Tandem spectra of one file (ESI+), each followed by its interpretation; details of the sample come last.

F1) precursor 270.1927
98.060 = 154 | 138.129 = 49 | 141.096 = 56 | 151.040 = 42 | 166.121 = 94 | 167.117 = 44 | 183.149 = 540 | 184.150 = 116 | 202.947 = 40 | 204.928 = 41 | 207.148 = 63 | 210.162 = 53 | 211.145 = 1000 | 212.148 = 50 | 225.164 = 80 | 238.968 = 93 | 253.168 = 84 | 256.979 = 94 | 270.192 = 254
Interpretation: Ion C12H24N5O2+, likely [M+H]+ of C12H23N5O2; structure open. Likely class: Carboxylic acids and derivatives. (p = 0.92). RT 7.8 min.
Ranked candidates for C12H23N5O2 [M+H]+: 36% cyclo(L-Leu-Arg), CC(C)CC1NC(=O)C(CCCNC(=N)N)NC1=O | 8% CCC(C)C1NC(=O)C(CCCNC(=N)N)NC1=O (in silico) | 56% none of these
Fragment ions: m/z 270.192 C12H24N5O2+ precursor | m/z 253.168 C12H21N4O2+ (loss of NH3) | m/z 211.145 C11H19N2O2+ (loss of CH5N3) | m/z 210.162 C11H20N3O+ (loss of CH4N2O) | m/z 183.149 C10H19N2O+ (loss of C2H5N3O) | m/z 167.117 C9H15N2O+ | m/z 138.129 C9H16N+ | m/z 98.060 C5H8NO+

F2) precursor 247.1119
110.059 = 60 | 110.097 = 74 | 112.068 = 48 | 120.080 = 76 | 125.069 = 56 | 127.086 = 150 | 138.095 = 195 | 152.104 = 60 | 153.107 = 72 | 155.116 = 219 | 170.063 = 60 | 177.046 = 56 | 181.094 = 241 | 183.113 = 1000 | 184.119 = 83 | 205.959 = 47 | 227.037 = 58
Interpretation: Ion C10H19N2O3S+, likely [M+H]+ of C10H18N2O3S; structure open. (p = 0.92). RT 7.9 min.
Fragment ions: m/z 183.113 C9H15N2O2+ (loss of CH4OS) | m/z 170.063 C8H12NOS+ (loss of C2H7NO2) | m/z 127.086 C6H11N2O+ | m/z 120.080 C8H10N+ | m/z 110.097 C7H12N+ | m/z 110.059 C6H8NO+

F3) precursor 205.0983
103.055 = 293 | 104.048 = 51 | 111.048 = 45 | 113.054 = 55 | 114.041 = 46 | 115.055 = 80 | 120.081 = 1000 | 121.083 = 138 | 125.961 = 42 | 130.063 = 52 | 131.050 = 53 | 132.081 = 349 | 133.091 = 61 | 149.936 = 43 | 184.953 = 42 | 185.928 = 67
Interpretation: Ion C11H13N2O2+, likely [M+H]+ of C11H12N2O2; structure open. (p = 0.90). RT 8.4 min.
Ranked candidates for C11H12N2O2 [M+H]+: 16% O=C1CNC(=O)C(Cc2ccccc2)N1 | 4% 3-[(1S)-1-amino-2-phenylethyl]-4H-1,2-oxazol-5-one, NC(Cc1ccccc1)C1=NOC(=O)C1 | 80% none of these
Fragment ions: m/z 132.081 C9H10N+ (loss of C2H3NO2) | m/z 131.050 C9H7O+ (loss of C2H6N2O) | m/z 120.081 C8H10N+ (loss of C3H3NO2) | m/z 115.055 C9H7+ (loss of C2H6N2O2) | m/z 104.048 C7H6N+ | m/z 103.055 C8H7+

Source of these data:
Species named by the depositors: Colostethus panamansis
Acquired on: maXis
Setting: ventral skin
Extract: ethyl acetate
Medium: R2A broth
Data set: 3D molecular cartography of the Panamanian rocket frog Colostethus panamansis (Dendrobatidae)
